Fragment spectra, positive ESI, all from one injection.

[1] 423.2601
strong (>30%): 70.0671 183.1500 [C10H19N2O+] 211.1425 213.1234 [C10H17N2O3+] 310.1776 [C15H24N3O4+] 423.2605 [precursor]
medium (5-30%): 86.0976 [C5H12N+] 98.0627 116.0710 [C5H10NO2+] 126.0566 195.1106 308.1994
weak (<5%): 167.1163 405.1823
Interpretation: C21H35N4O5+; most likely C21H34N4O5 as [M+H]+. No structure assigned. Class: Polypeptides. tR 4.1 min.
Possible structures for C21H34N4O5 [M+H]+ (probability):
CC(C)CC(N)C(=O)N1CCCC1C(=O)N1CCCC1C(=O)N1CCCC1C(=O)O (in silico) (12%)
CCC(C)C(N)C(=O)N1CCCC1C(=O)N1CCCC1C(=O)N1CCCC1C(=O)O (in silico) (9%)
other (79%)

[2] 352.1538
strong (>30%): 232.0961 [C13H14NO3+] 352.1552 [precursor]
medium (5-30%): 77.0387 [C6H5+] 91.0546 [C7H7+] 93.0705 [C7H9+] 120.0816 [C8H10N+] 121.0650 [C8H9O+] 136.0764 [C8H10NO+] 172.0767 [C11H10NO+] 200.0707 [C12H10NO2+] 201.0774 207.1157 235.1083 321.1421
Interpretation: Ion formula C21H22NO4+; adduct and structure open. tR 3.5 min.

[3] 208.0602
strong (>30%): 116.0496 [C8H6N+] 144.0443 [C9H6NO+] 162.0543 [C9H8NO2+]
medium (5-30%): 65.0410 89.0397 [C7H5+] 107.0486 [C7H7O+] 134.0603 [C8H8NO+]
weak (<5%): 63.0244 77.0404 79.0555 91.0558 92.0498 [C6H6N+] 106.0647 148.0390
Interpretation: Ion formula C10H10NO4+; adduct and structure open. Class: Indoles and derivatives. tR 3.9 min.

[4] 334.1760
strong (>30%): 130.0660 [C9H8N+] 132.0808 [C9H10N+] 178.0854 [C10H12NO2+] 271.1430 [C16H19N2O2+] 317.1498 [C17H21N2O4+] 334.1743 [precursor]
medium (5-30%): 84.0812 [C5H10N+] 91.0586 120.0777 [C3H10N3O2+] 160.0774 187.0870 [C11H11N2O+] 233.0931 [C12H13N2O3+] 288.1752 316.1082
Interpretation: Ion formula C17H24N3O4+; adduct and structure open. tR 3.5 min.

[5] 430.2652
strong (>30%): 86.0977 [C5H12N+] 199.1800 [C11H23N2O+] 227.1764 [C12H23N2O2+]
medium (5-30%): 69.0736 115.0491 147.0755 186.0869 [C7H12N3O3+] 204.0955 228.1351 [C10H18N3O3+] 284.1937 [C9H26N5O5+] 317.1826 [C13H25N4O5+] 327.1639 341.2159 412.2696
Interpretation: C19H36N5O6+; most likely C19H35N5O6 as [M+H]+. No structure assigned. Class: Polypeptides. tR 3.5 min.

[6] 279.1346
strong (>30%): 123.0440 [C7H7O2+] 149.0230 [C8H5O3+] 152.0692 206.1169 [C12H16NO2+]
medium (5-30%): 72.0820 [C4H10N+] 77.0388 [C6H5+] 93.0348 [C6H5O+] 107.0490 [C7H7O+] 121.0279 [C7H5O2+] 135.0444 [C8H7O2+] 157.0975 [C7H13N2O2+] 201.0439 [C11H7NO3+•] 251.1380 [C13H19N2O3+] 279.1339 [precursor]
Interpretation: Ion formula C14H19N2O4+; adduct and structure open. Class: Carboxylic acids and derivatives. tR 3.7 min.

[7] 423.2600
strong (>30%): 70.0671 183.1494 [C10H19N2O+] 211.1438 [C11H19N2O2+] 213.1231 [C10H17N2O3+] 310.1756 [C15H24N3O4+] 423.2588 [precursor]
medium (5-30%): 86.0975 [C5H12N+] 98.0602 [C5H8NO+] 116.0712 [C5H10NO2+] 126.0538 [C4H6N4O+•] 195.1114 308.1982 [C16H26N3O3+]
weak (<5%): 167.1166 167.1540
Interpretation: C21H35N4O5+; most likely C21H34N4O5 as [M+H]+. No structure assigned. Class: Polypeptides. tR 3.7 min.
Possible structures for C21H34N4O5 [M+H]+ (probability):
CC(C)CC(N)C(=O)N1CCCC1C(=O)N1CCCC1C(=O)N1CCCC1C(=O)O (in silico) (12%)
CCC(C)C(N)C(=O)N1CCCC1C(=O)N1CCCC1C(=O)N1CCCC1C(=O)O (in silico) (9%)
other (79%)

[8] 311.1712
strong (>30%): 110.0727 152.0820 [C7H10N3O+] 180.0773 [C8H10N3O2+]
medium (5-30%): 83.0613 [C4H7N2+] 93.0451 [C5H5N2+] 134.0704 138.0492 167.0690 194.0916 [C9H12N3O2+] 196.1085 [C9H14N3O2+] 208.1151 237.1461 265.1270 293.1534
Interpretation: C14H23N4O4+; most likely C14H22N4O4 as [M+H]+. No structure assigned. Class: Carboxylic acids and derivatives. tR 3.8 min.

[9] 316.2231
strong (>30%): 86.0977 [C5H12N+] 199.1806 [C11H23N2O+]
medium (5-30%): 69.0717 203.1380 227.1757 [C12H23N2O2+]
weak (<5%): 70.0674 173.1291
Interpretation: C15H30N3O4+; most likely C15H29N3O4 as [M+H]+. No structure assigned. Class: Polypeptides. tR 3.5 min.
Possible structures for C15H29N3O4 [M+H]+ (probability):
Ile-Ile-Ala, CCC(C)C(N)C(=O)NC(C(=O)NC(C)C(=O)O)C(C)CC (4%)
Leu-Leu-Ala, CC(C)CC(N)C(=O)NC(CC(C)C)C(=O)NC(C)C(=O)O (4%)
Ile-Leu-Ala, CCC(C)C(N)C(=O)NC(CC(C)C)C(=O)NC(C)C(=O)O (4%)
Leu-Ile-Ala, CCC(C)C(NC(=O)C(N)CC(C)C)C(=O)NC(C)C(=O)O (4%)
other (84%)

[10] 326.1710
strong (>30%): 70.0662 [C4H8N+] 84.0451 [C4H6NO+] 181.0965 [C9H13N2O2+] 209.0922 [C10H13N2O3+]
medium (5-30%): 72.0820 [C4H10N+] 118.0853 183.1524 215.1368 229.1545
weak (<5%): 55.0559 56.0516 147.0442 207.1015 308.1749
Interpretation: Level 3: related to the [M+H]+ ion of PyroGlu-Pro-Lys, NCCCCC(NC(=O)C1CCCN1C(=O)C1CCC(=O)N1)C(=O)O, with -CH3N (-29.0265 Da). Formula C15H23N3O5, [M+H]+. The scaffold is a hypothesis. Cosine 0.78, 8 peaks. tR 4.0 min.

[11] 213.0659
strong (>30%): 140.0501 [C10H6N+] 167.0606 [C11H7N2+] 195.0562 [C12H7N2O+]
medium (5-30%): 113.0391 [C9H5+] 166.0560
weak (<5%): 139.0398 213.0627
Interpretation: C12H9N2O2+; most likely C12H8N2O2 as [M+H]+. No structure assigned. tR 3.9 min.

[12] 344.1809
strong (>30%): 84.0459 86.0967 [C5H12N+] 120.0663 [C4H10NO3+] 197.1276 [C10H17N2O2+] 344.1855 [precursor]
medium (5-30%): 70.0663 [C4H8N+] 74.0603 [C3H8NO+] 102.0553 [C4H8NO2+] 128.0679 129.0648 185.0903 298.1645 326.1588 326.1907
Interpretation: Ion formula C15H26N3O6+; adduct and structure open. tR 3.8 min.

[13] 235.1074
strong (>30%): 120.0817 [C8H10N+]
medium (5-30%): 77.0403 91.0554 [C7H7+] 93.0720 103.0549 [C8H7+] 105.0685 113.0355 [C4H5N2O2+] 114.0421 117.0620 134.0921 144.0810 [C10H10N+] 162.0920 [C10H12NO+] 207.1109 235.1091 [precursor]
Interpretation: C12H15N2O3+; most likely C12H14N2O3 as [M+H]+. No structure assigned. Class: Carboxylic acids and derivatives. tR 3.8 min.
Possible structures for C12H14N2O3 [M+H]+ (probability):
CYCLO(-PHE-SER), O=C1NC(Cc2ccccc2)C(=O)NC1CO (24%)
6-benzyl-3-hydroxy-3-methylpiperazine-2,5-dione, CC1(O)NC(=O)C(Cc2ccccc2)NC1=O (6%)
NC(CO)C1=NC(Cc2ccccc2)C(=O)O1 (in silico) (3%)
other (67%)

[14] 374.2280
strong (>30%): 144.1017 [C7H14NO2+]
medium (5-30%): 69.0709 [C5H9+] 86.0979 98.0963 [C6H12N+] 257.1864 [C13H25N2O3+]
weak (<5%): 70.0670 76.0402 158.1154 203.1379 231.1251 285.1837 356.1432 358.0625
Interpretation: C17H32N3O6+; most likely C17H31N3O6 as [M+H]+. No structure assigned. tR 4.2 min.

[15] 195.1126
strong (>30%): 135.0916 [C8H11N2+] 147.0923 [C9H11N2+]
medium (5-30%): 131.0578 132.0677 [C8H8N2+•] 136.1017 149.1066 [C9H13N2+] 195.1159
weak (<5%): 80.0507 [C5H6N+] 122.0842 123.0912 145.0755 148.0982 164.0978 165.1058
Interpretation: C10H15N2O2+; most likely C10H14N2O2 as [M+H]+. No structure assigned. tR 4.2 min.
Possible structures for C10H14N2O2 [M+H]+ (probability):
[3-(4,6-dimethylpyrimidin-2-yl)oxetan-3-yl]methanol, Cc1cc(C)nc(C2(CO)COC2)n1 (10%)
other (90%)

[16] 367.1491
strong (>30%): 144.0802 [C10H10N+] 156.0782 158.1160 160.0702 166.0648 [C12H8N+] 168.0799 170.0571 [C8H10O4+•] 180.0797 [C10H12O3+•] 184.0784 188.0667 202.0861 [C12H12NO2+] 229.1003 230.0813 [C13H12NO3+] 332.1145 [C17H18NO6+]
Interpretation: Ion formula C17H23N2O7+; adduct and structure open. tR 3.4 min.

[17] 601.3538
strong (>30%): 147.0764 [C5H11N2O3+] 231.1705 [C11H23N2O3+] 371.1903 [C11H27N6O8+]
medium (5-30%): 72.0823 84.0462 130.0473 132.1006 197.1240 [C5H17N4O4+] 225.1253 [C11H17N2O3+] 353.1787 [C11H25N6O7+] 354.1675 [C16H24N3O6+] 583.2084 601.3478
weak (<5%): 373.0894
Interpretation: C27H49N6O9+; most likely C27H48N6O9 as [M+H]+. No structure assigned. Class: Carboxylic acids and derivatives. tR 3.5 min.

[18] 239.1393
strong (>30%): 70.0662 [C4H8N+] 80.0517 98.0977 [C6H12N+] 108.0443 [C6H6NO+] 114.0926 [C6H12NO+] 122.0969 [C8H12N+] 165.1392 [C10H17N2+] 193.1352 [C11H17N2O+] 239.1379 [precursor]
medium (5-30%): 94.0661 [C6H8N+] 106.0658 [C7H8N+] 134.0957 [C9H12N+] 144.0974 150.0909 [C9H12NO+]
Interpretation: C12H19N2O3+; most likely C12H18N2O3 as [M+H]+. No structure assigned. tR 3.7 min.

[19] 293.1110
strong (>30%): 132.0815 [C9H10N+] 219.1105 247.1054
medium (5-30%): 70.0686 91.0562 96.0430 105.0711 [C8H9+] 117.0585 [C8H7N+•] 120.0795 130.0660 [C9H8N+] 162.0850 168.1061 191.1207 293.1086
Interpretation: C14H17N2O5+; most likely C14H16N2O5 as [M+H]+. No structure assigned. Class: Carboxylic acids and derivatives. tR 3.9 min.

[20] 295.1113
strong (>30%): 231.1124 [C13H15N2O2+]
medium (5-30%): 84.0456 [C4H6NO+] 91.0550 [C7H7+] 103.0557 120.0807 [C8H10N+] 130.0634 131.0499 [C9H7O+] 147.0903 175.0863 [C10H11N2O+] 186.0896 203.1159
weak (<5%): 128.0511 158.0589 203.0813 [C11H11N2O2+]
Interpretation: C14H19N2O3S+; most likely C14H18N2O3S as [M+H]+. No structure assigned. Class: Carboxylic acids and derivatives. tR 4.0 min.

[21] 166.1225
strong (>30%): 96.0456 [C5H6NO+]
medium (5-30%): 68.0523 71.0880 78.0345 [C5H4N+] 166.1230 [precursor]
weak (<5%): 67.0429 136.0782 137.0845
Interpretation: Ion formula C10H16NO+; adduct and structure open. tR 4.2 min.

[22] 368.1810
strong (>30%): 120.0806 [C8H10N+] 130.0862 [C6H12NO2+] 166.0867 [C9H12NO2+] 175.1089 [C7H15N2O3+] 203.1068 [C13H15O2+] 267.1352 [C13H19N2O4+] 306.1436 [C15H20N3O4+]
medium (5-30%): 74.0605 [C3H8NO+] 112.0772 136.0367 157.0968 [C7H13N2O2+] 162.0573 350.1285 350.1737 [C17H24N3O5+]
Interpretation: C17H26N3O6+; most likely C17H25N3O6 as [M+H]+. No structure assigned. Class: Polypeptides. tR 4.1 min.
Possible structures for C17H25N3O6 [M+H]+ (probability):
Thr-Thr-Phe, CC(O)C(N)C(=O)NC(C(=O)NC(Cc1ccccc1)C(=O)O)C(C)O (52%)
other (48%)

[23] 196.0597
strong (>30%): 150.0553 [C8H8NO2+]
medium (5-30%): 77.0417 93.0574 94.0289 [C5H4NO+] 94.0648 [C6H8N+] 122.0284 122.0596 [C7H8NO+] 137.0611 [C8H9O2+] 178.0500 [C9H8NO3+]
weak (<5%): 66.0359 67.0175 132.0437 154.0545 178.0818
Interpretation: C9H10NO4+; most likely C9H9NO4 as [M+H]+. No structure assigned. tR 3.6 min.

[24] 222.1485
strong (>30%): 103.0545 [C8H7+] 131.0493 145.0645 [C10H9O+] 149.0603 [C9H9O2+] 205.1221 [C13H17O2+]
medium (5-30%): 77.0402 91.0551 [C7H7+] 115.0554 [C9H7+] 117.0720 137.0613 162.0681 163.0748 [C10H11O2+] 204.1025 222.1503 [precursor]
Interpretation: Ion formula C13H20NO2+; adduct and structure open. Class: Tetrahydroisoquinolines. tR 4.1 min.

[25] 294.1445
strong (>30%): 147.0905
medium (5-30%): 84.0445 [C4H6NO+] 131.0622 132.0669 [C5H10NO3+] 135.0915 [C8H11N2+] 149.1088 [C9H13N2+] 151.1211 230.1111 276.1373
weak (<5%): 65.0400 68.0477 106.0638 146.0937 248.1389
Interpretation: Ion formula C14H20N3O4+; adduct and structure open. Class: Carboxylic acids and derivatives. tR 3.4 min.

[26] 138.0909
strong (>30%): 122.0604 [C7H8NO+] 123.0680 [C7H9NO+•] 138.0928 [precursor]
medium (5-30%): 66.0369 82.0328 93.0608 94.0301 [C5H4NO+] 94.0671 95.0370 [C5H5NO+•] 96.0455 [C5H6NO+]
weak (<5%): 65.0391 67.0555 [C5H7+] 77.0403 78.0360
Interpretation: Ion formula C8H12NO+; adduct and structure open. tR 4.1 min.

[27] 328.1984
strong (>30%): 241.1553 [C12H21N2O3+] 269.1497 [C13H21N2O4+] 328.1989 [precursor]
medium (5-30%): 98.0609 [C5H8NO+] 139.0861 [C7H11N2O+] 143.0450 [C5H7N2O3+] 144.1030 [C7H14NO2+] 153.0667 [C7H9N2O2+] 156.0659 [C7H10NO3+] 199.1073 [C9H15N2O3+] 213.0877 [C9H13N2O4+] 224.1272 268.1653 [C13H22N3O3+] 311.1722 [C14H23N4O4+]
Interpretation: C14H26N5O4+; most likely C14H25N5O4 as [M+H]+. No structure assigned. Class: Carboxylic acids and derivatives. tR 3.5 min.

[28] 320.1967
strong (>30%): 141.1016 [C7H13N2O+] 197.1631 225.1588 [C12H21N2O2+] 320.1960 [precursor]
medium (5-30%): 84.0814 [C5H10N+] 85.0415 86.0963 [C5H12N+] 96.0453 [C5H6NO+] 112.0776 113.1071 [C6H13N2+] 152.1414 169.0983 [C8H13N2O2+]
weak (<5%): 113.0330 180.1365
Interpretation: Ion formula C17H26N3O3+; adduct and structure open. tR 3.7 min.

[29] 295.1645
strong (>30%): 91.0555 [C7H7+] 136.0758 [C8H10NO+]
medium (5-30%): 86.0973 [C5H12N+] 119.0488 [C8H7O+]
weak (<5%): 65.0397 77.0402 107.0513 118.0682 121.0652 163.1284 249.1372 249.1679 250.1492
Interpretation: [M+H]+ of C15H22N2O4: H-Tyr-Leu-OH, CC(C)CC(NC(=O)C(N)Cc1ccc(O)cc1)C(=O)O, or an isomer much like it. Class: Carboxylic acids and derivatives. tR 3.6 min.
Possible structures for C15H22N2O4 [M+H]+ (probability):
H-Tyr-Leu-OH, CC(C)CC(NC(=O)C(N)Cc1ccc(O)cc1)C(=O)O (20%)
H-Tyr-Ile-OH, CCC(C)C(NC(=O)C(N)Cc1ccc(O)cc1)C(=O)O (9%)
other (71%)

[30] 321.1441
strong (>30%): 128.0707 [C6H10NO2+]
medium (5-30%): 71.0499 [C4H7O+] 82.0660 [C5H8N+] 100.0763 [C5H10NO+] 321.1448 [precursor]
weak (<5%): 70.0659 156.9775 275.1397
Interpretation: C16H21N2O5+; most likely C16H20N2O5 as [M+H]+. No structure assigned. Class: Carboxylic acids and derivatives. tR 3.8 min.
Possible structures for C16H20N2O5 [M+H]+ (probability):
O=C(CN1CCCC1C(=O)O)NC(Cc1ccccc1)C(=O)O (in silico) (19%)
other (81%)

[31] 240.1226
strong (>30%): 166.0494 [C8H8NO3+]
medium (5-30%): 80.0489 [C5H6N+] 92.0497 [C6H6N+] 108.0451 [C6H6NO+] 222.1121 [C12H16NO3+] 240.1225 [precursor]
weak (<5%): 65.0394 [C5H5+] 93.0580 94.0657 120.0430 122.0594 137.0578 148.0390 222.1446
Interpretation: C12H18NO4+; most likely C12H17NO4 as [M+H]+. No structure assigned. tR 3.7 min.

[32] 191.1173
strong (>30%): 130.0656 [C9H8N+] 157.0745 158.0849 [C10H10N2+•] 173.1080 [C11H13N2+]
medium (5-30%): 91.0549 [C7H7+] 128.0482 131.0586 143.0583 145.0755 [C9H9N2+] 156.0659 173.0751
weak (<5%): 104.0475 118.0604 132.0654
Interpretation: C11H15N2O+; most likely C11H14N2O as [M+H]+. No structure assigned. tR 3.5 min.

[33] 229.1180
strong (>30%): 85.0405 [C3H5N2O+] 113.0349 [C4H5N2O2+] 113.1057 141.1020 [C7H13N2O+] 169.0965 [C8H13N2O2+] 211.1092 [C10H15N2O3+]
medium (5-30%): 71.0607 [C3H7N2+] 72.0814 [C4H10N+] 84.0426 84.0831 86.0982 98.0488 183.1161 229.1176 [precursor]
Interpretation: Ion formula C10H17N2O4+; adduct and structure open. Class: Carboxylic acids and derivatives. tR 3.7 min.

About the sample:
Source given for the study: vinegar
Acquired on: Agilent 5977B,  TripleTOF5600
Material: commercial vinegar
Data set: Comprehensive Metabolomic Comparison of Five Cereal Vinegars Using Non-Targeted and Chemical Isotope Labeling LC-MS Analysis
